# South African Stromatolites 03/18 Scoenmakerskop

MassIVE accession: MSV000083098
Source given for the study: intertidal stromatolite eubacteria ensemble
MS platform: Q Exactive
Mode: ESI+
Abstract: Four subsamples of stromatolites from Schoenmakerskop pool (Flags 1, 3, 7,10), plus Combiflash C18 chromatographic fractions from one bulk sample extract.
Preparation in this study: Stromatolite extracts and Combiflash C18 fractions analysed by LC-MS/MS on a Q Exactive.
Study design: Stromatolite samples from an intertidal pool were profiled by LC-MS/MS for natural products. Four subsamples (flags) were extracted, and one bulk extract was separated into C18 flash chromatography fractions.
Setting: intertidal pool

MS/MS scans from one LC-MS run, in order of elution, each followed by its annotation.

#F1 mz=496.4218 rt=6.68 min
strong (>30%): 89.060 133.086 283.175 [C12H27O7+]
medium (5-30%): 177.112
weak (<5%): 87.044 195.122 [C8H19O5+] 239.149 [C10H23O6+]
Likely formula C26H54O7 ([M+NH4]+, ion C26H58NO7+). Likely class: Organooxygen compounds. Confidence 0.92.
Candidates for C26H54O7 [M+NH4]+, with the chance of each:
- 3,6,9,12,15,18-Hexaoxadotriacontan-1-ol, CCCCCCCCCCCCCCOCCOCCOCCOCCOCCOCCO 0.30
- CCCCCCCCCCCCC(C)OCCOCCOCCOCCOCCOCCO (in silico) 0.07
- something else 0.63

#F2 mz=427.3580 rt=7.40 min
strong (>30%): 165.091 [C10H13O2+]
medium (5-30%): 83.086 [C6H11+] 97.101 [C7H13+] 191.107 [C12H15O2+] 205.122 [C13H17O2+]
weak (<5%): 81.070 [C6H9+] 95.086 [C7H11+] 109.102 149.097 [C10H13O+] 179.107 231.138
Ion formula C29H47O2+; adduct and structure open. Likely class: Prenol lipids. Confidence 1.00.

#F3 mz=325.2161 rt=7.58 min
strong (>30%): 175.112 [C12H15O+ loss of C10H14O] 269.154 [C18H21O2+ loss of C4H8]
medium (5-30%): 147.117 [C11H15+ loss of C11H14O2] 325.217 [precursor]
weak (<5%): 163.112 193.122 [C12H17O2+ loss of C10H12]
Ion formula C22H29O2+; adduct and structure open. Confidence 0.99.

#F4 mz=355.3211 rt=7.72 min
strong (>30%): 81.070 [C6H9+] 83.086 [C6H11+] 95.086 [C7H11+] 97.101 [C7H13+] 109.101 [C8H13+] 111.117 [C8H15+] 319.300 [C22H39O+ loss of 2 H2O]
medium (5-30%): 85.101 [C6H13+] 93.070 [C7H9+] 121.101 [C9H13+] 123.117 [C9H15+] 125.096 [C8H13O+] 125.132 [C9H17+] 133.101 135.117 [C10H15+] 141.127 [C9H17O+] 147.117 149.133 [C11H17+] 161.133 301.290 337.312 [C22H41O2+ loss of H2O] 355.320 [precursor]
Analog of Lactobacillic acid (CCCCCCC1CC1CCCCCCCCCC(=O)O); mass difference +58.0419, +C3H6O. Formula C22H42O3, [M+H]+. The link is tentative.

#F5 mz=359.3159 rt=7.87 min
strong (>30%): 81.070 [C6H9+] 83.086 [C6H11+] 85.101 [C6H13+] 95.086 [C7H11+] 97.101 [C7H13+] 109.101 [C8H13+] 341.305 [C21H41O3+ loss of H2O]
medium (5-30%): 75.044 [C3H7O2+] 111.117 [C8H15+] 123.117 [C9H15+] 125.133 [C9H17+] 137.133 [C10H17+] 151.148 [C11H19+] 249.258 [C18H33+ loss of C3H10O4] 267.269 [C18H35O+ loss of C3H8O3] 285.279 [C18H37O2+ loss of C3H6O2]
weak (<5%): 143.138 165.163 [C12H21+ loss of C9H22O4] 348.146
Tentative: MG 18:0 (C21H42O4, [M+H]+).

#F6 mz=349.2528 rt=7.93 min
strong (>30%): 81.070 [C6H9+] 93.070 [C7H9+] 95.086 [C7H11+] 105.070 [C8H9+] 107.086 [C8H11+] 109.101 [C8H13+] 119.086 [C9H11+] 121.101 [C9H13+] 123.117 [C9H15+] 131.086 [C10H11+] 133.101 [C10H13+] 143.086 [C11H11+] 145.101 [C11H13+] 147.117 [C11H15+] 157.101 [C12H13+ loss of C13H20O] 171.117 [C13H15+ loss of C12H18O] 209.133 [C16H17+ loss of C9H16O]
medium (5-30%): 95.049 [C6H7O+] 169.101 [C13H13+ loss of C12H20O] 183.117 [C14H15+ loss of C11H18O] 197.132 [C15H17+ loss of C10H16O] 227.143 [C16H19O+ loss of C9H14]
Ion formula C25H33O+; adduct and structure open. Confidence 0.91.
Candidates, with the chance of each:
- CC(C=O)=CC=CC=C(C)C=CC=C(C)C=CC1C(C)=CC(O)CC1(C)C as [M+H-H2O]+ 0.09
- CC(C=O)=CC=CC=C(C)C=CC=C(C)C=CC1C(C)=CC=CC1(C)C as [M+H]+ (in silico) 0.04
- CC(C)=CC=CC(C)=CC=CC(C)=CC=CC=C(C)C=CC=C(C)C=O as [M+H]+ (in silico) 0.03
- something else 0.84

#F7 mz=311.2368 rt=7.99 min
strong (>30%): 81.070 [C6H9+] 93.070 [C7H9+] 95.049 [C6H7O+] 95.086 [C7H11+] 97.065 [C6H9O+] 105.070 [C8H9+] 107.086 [C8H11+] 109.101 [C8H13+] 119.086 [C9H11+ loss of C13H20O] 121.101 [C9H13+ loss of C13H18O] 133.101 [C10H13+ loss of C12H18O] 145.101 [C11H13+ loss of C11H18O] 157.101 [C12H13+ loss of C10H18O] 159.117 [C12H15+ loss of C10H16O]
medium (5-30%): 123.080 [C8H11O+ loss of C14H20] 131.086 [C10H11+ loss of C12H20O] 135.117 [C10H15+ loss of C12H16O] 147.117 [C11H15+ loss of C11H16O] 175.148 [C13H19+ loss of C9H12O] 177.164 [C13H21+ loss of C9H10O] 189.164 [C14H21+ loss of C8H10O] 311.236 [precursor]
Ion formula C22H31O+; adduct and structure open. Confidence 0.99.
Candidates, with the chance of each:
- Desogestrel, C#CC1(O)CCC2C3CCC4=CCCCC4C3C(=C)CC21CC as [M+H]+ 0.07
- CC(C=CC=C(C)C1=CC2=C(C)CCCC2(C)CCC1)=CC=O as [M+H]+ 0.07
- CC(C=CC=C(C)C1=CC2=C(CCC1)CCCC2(C)C)=CC=O as [M+H]+ 0.06
- CC12Cc3cocc3CC1CCC1C2CCC2(C)C1CCC2(C)O as [M+H-H2O]+ 0.04
- something else 0.76

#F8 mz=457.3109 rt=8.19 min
strong (>30%): 119.086 [C9H11+] 133.065 [C9H9O+] 203.143 [C14H19O+]
medium (5-30%): 81.070 [C6H9+] 93.070 [C7H9+] 95.049 [C6H7O+] 95.086 [C7H11+] 105.070 [C8H9+] 107.086 [C8H11+] 121.101 [C9H13+] 133.101 [C10H13+] 137.096 [C9H13O+] 139.112 [C9H15O+] 143.085 [C11H11+] 145.101 [C11H13+] 147.080 [C10H11O+] 147.117 [C11H15+] 157.101 [C12H13+] 159.117 [C12H15+] 161.096 [C11H13O+] 185.133 [C14H17+] 401.224
Likely formula C32H40O2 ([M+H]+, ion C32H41O2+). Likely class: Prenol lipids. Confidence 0.94.
Candidates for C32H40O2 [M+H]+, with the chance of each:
- CC(C=CC=C(C)C=CC=O)=CC=CC=C(C)C=CC=C(C)C=CC1=C(C)C(=O)CCC1(C)C (in silico) 0.21
- something else 0.79

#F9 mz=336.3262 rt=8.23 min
strong (>30%): 81.070 [C6H9+] 83.086 [C6H11+] 90.977 95.086 [C7H11+] 97.101 [C7H13+] 109.101 [C8H13+] 123.117 [C9H15+] 135.117 [C10H15+] 301.289 [C22H37+ loss of H2O + NH3] 319.300 [C22H39O+ loss of NH3] 336.326 [precursor]
medium (5-30%): 93.070 [C7H9+] 97.065 [C6H9O+] 107.086 [C8H11+] 111.117 [C8H15+] 114.091 [C6H12NO+] 121.101 [C9H13+] 137.133 [C10H17+ loss of C12H25NO] 147.117 [C11H15+ loss of C11H27NO] 149.133 [C11H17+ loss of C11H25NO] 158.965 226.952
Likely formula C22H41NO ([M+H]+, ion C22H42NO+). Confidence 0.94.

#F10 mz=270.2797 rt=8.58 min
strong (>30%): 270.280 [precursor]
medium (5-30%): 83.086 [C6H11+ loss of C11H25NO] 84.081 [C5H10N+ loss of C12H26O] 97.101 [C7H13+ loss of C10H23NO]
weak (<5%): 151.063 184.891 263.263
Ion formula C17H36NO+; adduct and structure open. Confidence 0.98.

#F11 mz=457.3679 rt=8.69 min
strong (>30%): 407.331 [C29H43O+ loss of CH6O2] 439.357 [C30H47O2+ loss of H2O]
medium (5-30%): 187.112 [C13H15O+] 201.127 [C14H17O+]
weak (<5%): 95.086 [C7H11+] 109.101 123.117 137.133 149.132
Ion formula C30H49O3+; adduct and structure open. Confidence 1.00.

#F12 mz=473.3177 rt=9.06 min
strong (>30%): 305.130 [C17H22O3P+ loss of C12H24] 361.193 [C21H30O3P+ loss of C8H16] 417.256 [C25H38O3P+ loss of C4H8]
medium (5-30%): 249.068 [C13H14O3P+] 473.318 [precursor]
Likely formula C29H45O3P ([M+H]+, ion C29H46O3P+). Likely class: Benzene and substituted derivatives. Confidence 0.93.
Candidates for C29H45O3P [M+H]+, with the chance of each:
- CC(C)(C)c1ccc(OP(C)(=O)Oc2ccc(C(C)(C)C)cc2C(C)(C)C)c(C(C)(C)C)c1 0.25
- bis(2,4-ditert-butylphenyl) methyl phosphite, COP(Oc1ccc(C(C)(C)C)cc1C(C)(C)C)Oc1ccc(C(C)(C)C)cc1C(C)(C)C 0.14
- Cc1cc(C(C)(C)C)c(OP(O)Oc2ccc(C(C)(C)C)cc2C(C)(C)C)c(C(C)(C)C)c1 0.11
- something else 0.50

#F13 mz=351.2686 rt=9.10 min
strong (>30%): 81.070 [C6H9+] 93.070 [C7H9+] 95.086 [C7H11+] 105.070 [C8H9+] 107.086 [C8H11+] 109.101 [C8H13+] 119.086 [C9H11+] 121.101 [C9H13+] 131.086 [C10H11+] 133.101 [C10H13+] 145.101 [C11H13+] 147.117 [C11H15+] 157.101 [C12H13+ loss of C13H22O] 159.117 [C12H15+ loss of C13H20O] 161.096 [C11H13O+ loss of C14H22] 171.117 [C13H15+ loss of C12H20O]
medium (5-30%): 123.117 [C9H15+] 143.086 [C11H11+] 161.133 [C12H17+ loss of C13H18O] 175.148 [C13H19+ loss of C12H16O] 177.164 [C13H21+ loss of C12H14O] 185.133 [C14H17+ loss of C11H18O]
Ion formula C25H35O+; adduct and structure open. Likely class: Prenol lipids. Confidence 1.00.

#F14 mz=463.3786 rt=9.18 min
strong (>30%): 198.104 [C14H14O+•] 213.128 [C15H17O+]
medium (5-30%): 81.070 [C6H9+] 83.049 [C5H7O+] 83.086 [C6H11+] 95.086 [C7H11+] 97.101 [C7H13+] 109.101 [C8H13+] 111.117 [C8H15+] 121.065 [C8H9O+] 139.075 [C8H11O2+] 163.076 [C10H11O2+] 165.091 [C10H13O2+] 167.071 [C9H11O3+] 171.117 [C13H15+] 181.086 [C10H13O3+] 185.133 [C14H17+] 189.127 [C13H17O+] 195.117 [C15H15+] 399.363 [C28H47O+ loss of CH2O2 + H2O] 427.357 [C29H47O2+ loss of 2 H2O] 445.368 [C29H49O3+ loss of H2O]
Ion formula C29H51O4+; adduct and structure open. Confidence 0.92.

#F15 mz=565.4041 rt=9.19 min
strong (>30%): 119.085 [C9H11+] 133.065 [C9H9O+] 203.143 [C14H19O+] 565.406 [precursor]
medium (5-30%): 81.070 [C6H9+] 93.070 [C7H9+] 95.086 [C7H11+] 105.070 [C8H9+] 107.086 [C8H11+] 121.101 [C9H13+] 133.101 [C10H13+] 143.086 [C11H11+] 145.101 [C11H13+] 147.117 [C11H15+] 157.102 [C12H13+] 159.117 [C12H15+] 171.117 [C13H15+] 173.133 [C13H17+] 185.133 [C14H17+] 195.117 [C15H15+] 209.132 [C16H17+] 217.160
[M+H]+ of C40H52O2. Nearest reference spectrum Canthaxanthin (Euglenanone), CC(C=CC=C(C)C=CC1=C(C)C(=O)CCC1(C)C)=CC=CC=C(C)C=CC=C(C)C=CC1=C(C)C(=O)CCC1(C)C; the fit is partial, so an isomer is as likely.

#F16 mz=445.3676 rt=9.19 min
strong (>30%): 139.075 [C8H11O2+] 171.117 [C13H15+] 198.104 [C14H14O+•] 213.128 [C15H17O+]
medium (5-30%): 81.069 [C6H9+] 83.048 [C5H7O+] 83.085 [C6H11+] 95.085 97.101 [C7H13+] 109.101 [C8H13+] 111.117 [C8H15+] 121.065 [C8H9O+] 137.096 [C9H13O+] 163.076 [C10H11O2+] 165.091 [C10H13O2+] 167.070 [C9H11O3+] 175.112 [C12H15O+] 181.086 [C10H13O3+] 185.132 [C14H17+] 189.128 [C13H17O+] 399.363 [C28H47O+ loss of CH2O2] 427.356 [C29H47O2+ loss of H2O]
Ion formula C29H49O3+; adduct and structure open. Confidence 0.97.

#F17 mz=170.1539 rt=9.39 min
strong (>30%): 128.143 [C8H18N+ loss of C2H2O] 170.154 [precursor]
medium (5-30%): 111.117 [C8H15+ loss of C2H5NO]
Likely formula C10H19NO ([M+H]+, ion C10H20NO+). Confidence 0.92.

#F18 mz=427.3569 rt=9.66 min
strong (>30%): 173.096 [C12H13O+] 409.347 [C29H45O+ loss of H2O]
medium (5-30%): 81.070 [C6H9+] 95.086 [C7H11+] 107.086 [C8H11+] 109.101 [C8H13+] 123.117 [C9H15+] 137.133 [C10H17+] 165.091 [C10H13O2+] 269.190 [C19H25O+ loss of C10H22O] 391.337 [C29H43+ loss of 2 H2O] 427.355 [precursor]
weak (<5%): 83.086 [C6H11+] 93.070 97.102 111.117 215.143
Ion formula C29H47O2+; adduct and structure open. Likely class: Steroids and steroid derivatives. Confidence 1.00.

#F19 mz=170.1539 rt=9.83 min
strong (>30%): 128.143 [C8H18N+ loss of C2H2O] 170.154 [precursor]
medium (5-30%): 111.117 [C8H15+ loss of C2H5NO]
Ion formula C10H20NO+; adduct and structure open. Confidence 1.00.

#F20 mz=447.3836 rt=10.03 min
strong (>30%): 139.075 [C8H11O2+] 447.384 [precursor]
medium (5-30%): 83.049 [C5H7O+] 121.065 [C8H9O+] 127.075 [C7H11O2+] 137.096 [C9H13O+] 163.075 [C10H11O2+] 181.086 [C10H13O3+]
weak (<5%): 83.086 [C6H11+] 85.101 [C6H13+] 93.070 [C7H9+] 95.086 [C7H11+] 135.080 [C9H11O+] 153.091 [C9H13O2+] 165.091 [C10H13O2+] 169.086 [C9H13O3+] 209.117 [C12H17O3+] 223.133 [C13H19O3+] 237.148 [C14H21O3+] 251.164 [C15H23O3+ loss of C14H28] 265.180 [C16H25O3+ loss of C13H26] 405.373 [C27H49O2+ loss of C2H2O]
Ion formula C29H51O3+; adduct and structure open. Confidence 1.00.

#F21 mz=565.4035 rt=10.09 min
strong (>30%): 119.086 [C9H11+] 133.065 [C9H9O+] 163.112 [C11H15O+] 203.143 [C14H19O+]
medium (5-30%): 81.070 [C6H9+] 93.070 [C7H9+] 95.086 [C7H11+] 105.070 [C8H9+] 107.086 [C8H11+] 121.101 [C9H13+] 133.101 [C10H13+] 143.086 [C11H11+] 145.101 [C11H13+] 147.117 [C11H15+] 157.102 [C12H13+] 171.117 [C13H15+] 183.117 [C14H15+] 195.117 [C15H15+] 197.132 [C15H17+] 209.133 [C16H17+] 215.144 [C15H19O+] 565.404 [precursor]
Tentative: Canthaxanthin (Euglenanone) (C40H52O2, [M+H]+), C(=CC=C(C)C=CC1=C(C)C(=O)CCC1(C)C)C(C)=CC=CC=C(C)C=CC=C(C)C=CC1=C(C)C(=O)CCC1(C)C, or a close isomer. Class: Lipids and lipid-like molecules > Prenol lipids.

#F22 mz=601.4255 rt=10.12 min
strong (>30%): 81.070 [C6H9+] 105.070 [C8H9+] 119.086 [C9H11+] 123.117 [C9H15+] 145.101 [C11H13+] 157.101 [C12H13+] 161.097 [C11H13O+]
medium (5-30%): 93.070 [C7H9+] 95.049 [C6H7O+] 95.085 [C7H11+] 107.086 [C8H11+] 109.101 [C8H13+] 121.102 [C9H13+] 131.085 [C10H11+] 133.101 [C10H13+] 135.080 [C9H11O+] 143.086 [C11H11+] 149.096 [C10H13O+] 159.081 [C11H11O+] 171.117 [C13H15+] 173.096 [C12H13O+] 183.117 [C14H15+]
Ion formula C40H57O4+; adduct and structure open. Likely class: Prenol lipids. Confidence 1.00.

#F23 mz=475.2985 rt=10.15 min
strong (>30%): 251.047 [C12H12O4P+] 307.110 [C16H20O4P+ loss of C12H24] 363.172 [C20H28O4P+ loss of C8H16]
medium (5-30%): 419.235 [C24H36O4P+ loss of C4H8]
weak (<5%): 109.102
Likely formula C28H43O4P ([M+H]+, ion C28H44O4P+). Likely class: Organic phosphoric acids and derivatives. Confidence 0.99.
Candidates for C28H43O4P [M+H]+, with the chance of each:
- bis(2,4-ditert-butylphenyl) hydrogen phosphate, CC(C)(C)c1ccc(OP(=O)(O)Oc2ccc(C(C)(C)C)cc2C(C)(C)C)c(C(C)(C)C)c1 0.39
- something else 0.61

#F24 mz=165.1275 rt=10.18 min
strong (>30%): 95.049 [C6H7O+ loss of C5H10] 165.128 [precursor]
medium (5-30%): 107.086 [C8H11+ loss of C3H6O] 109.065 [C7H9O+ loss of C4H8] 147.117 [C11H15+ loss of H2O]
weak (<5%): 81.070 [C6H9+ loss of C5H8O] 105.070 [C8H9+ loss of C3H8O] 124.087
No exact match. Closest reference: Cashmeran, CC1C(C)(C)C2=C(C(=O)CCC2)C1(C)C ([M+H]+ 207.1743), shifted by -42.0470 (-C3H6). That gives C11H16O ([M+H]+). The formula is firmer than the structure.

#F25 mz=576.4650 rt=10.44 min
strong (>30%): 105.001 [C3H5O2S+]
medium (5-30%): 85.101 [C6H13+] 97.101 [C7H13+] 111.117 [C8H15+] 123.011 [C3H7O3S+] 273.188 [C15H29O2S+] 291.199 [C15H31O3S+] 345.210 531.408 [C30H59O5S+ loss of C2H7N]
weak (<5%): 77.006 83.086
Likely formula C32H62O5S ([M+NH4]+, ion C32H66NO5S+). Likely class: Carboxylic acids and derivatives. Confidence 0.95.
